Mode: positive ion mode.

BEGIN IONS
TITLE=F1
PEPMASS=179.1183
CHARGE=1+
179.1183 999 C10H15N2O+ precursor
70.0655 154 C4H8N+
162.1278 93
150.0918 55 C9H12NO+ (loss of CH3N)
160.0760 51
82.0653 48 C5H8N+ (loss of C5H7NO)
151.1232 45 C9H15N2+ (loss of CO)
135.0810 38 C9H11O+ (loss of CH4N2)
161.0711 38
105.0337 37 C7H5O+ (loss of C3H10N2)
END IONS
Ion formula C10H15N2O+; adduct and structure open. Confidence 0.97. It comes off at 2.1 min.

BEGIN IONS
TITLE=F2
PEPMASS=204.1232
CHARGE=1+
109.0651 999 C7H9O+ (loss of C2H9NO3)
169.0863 712 C9H13O3+ (loss of H2O + NH3)
187.0507 223
123.0805 220 C8H11O+ (loss of CH7NO3)
134.0962 171
141.0913 169 C8H13O2+ (loss of CH5NO2)
111.0443 103 C6H7O2+ (loss of C3H11NO2)
81.0700 90 C6H9+
127.0755 70 C7H11O2+ (loss of C2H7NO2)
187.1235 68
END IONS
C9H18NO4+; most likely C9H14O4 as [M+NH4]+. No structure assigned. Confidence 0.95. It comes off at 2.0 min.
Possible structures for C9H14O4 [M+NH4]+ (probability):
  3-(2,2-dimethyl-5-oxooxolan-3-yl)propanoic acid, CC1(C)OC(=O)CC1CCC(=O)O, p=0.06
  3-hydroxy-5,5-dimethyl-3-(2-oxopropyl)oxolan-2-one, CC(=O)CC1(O)CC(C)(C)OC1=O, p=0.04
  other, p=0.90

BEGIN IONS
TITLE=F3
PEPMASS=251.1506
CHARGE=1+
224.1397 999 C11H18N3O2+ (loss of HCN)
70.0655 669 C4H8N+
127.0870 589 C6H11N2O+
109.0763 391 C6H9N2+
206.0928 257 C10H12N3O2+ (loss of C2H7N)
121.0401 87 C6H5N2O+
233.1653 72
84.0810 62 C5H10N+
225.1424 57
86.0964 48 C5H12N+
END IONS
Best ion formula, uncertain: C12H19N4O2+. Class: Carboxylic acids and derivatives. Confidence 0.77. It comes off at 2.1 min.

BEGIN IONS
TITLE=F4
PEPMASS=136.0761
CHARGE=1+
93.0699 999 C7H9+ (loss of HNCO)
96.0808 857
97.0651 821 C6H9O+ (loss of C2HN)
110.0602 679 C6H8NO+ (loss of C2H2)
136.0761 666 C8H10NO+ precursor
96.0446 571 C5H6NO+ (loss of C3H4)
122.0603 554 C7H8NO+ (loss of CH2)
95.0856 513
82.0652 456 C5H8N+ (loss of C3H2O)
79.0543 446 C6H7+ (loss of C2H3NO)
END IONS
Ion formula C8H10NO+; adduct and structure open. Confidence 0.95. It comes off at 2.1 min.

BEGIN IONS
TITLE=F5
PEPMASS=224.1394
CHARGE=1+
207.1133 999 C11H15N2O2+ (loss of NH3)
224.1398 792 C11H18N3O2+ precursor
153.1024 553 C8H13N2O+ (loss of C3H5NO)
70.0655 442 C4H8N+
207.1492 393
179.1184 321 C10H15N2O+ (loss of CH3NO)
113.0711 123 C5H9N2O+
165.1028 119 C9H13N2O+ (loss of C2H5NO)
114.0551 118 C5H8NO2+
127.0869 116 C6H11N2O+ (loss of C5H7NO)
END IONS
Ion formula C11H18N3O2+; adduct and structure open. Confidence 0.97. It comes off at 2.1 min.

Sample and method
Species: Homo sapiens
Mass spectrometer: Q Exactive
Method: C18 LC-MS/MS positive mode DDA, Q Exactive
Treatment: peroxymonosulfate bleaching
Material: tooth crown (enamel and dentin)
Dataset: phase 3 300 human teeth samples
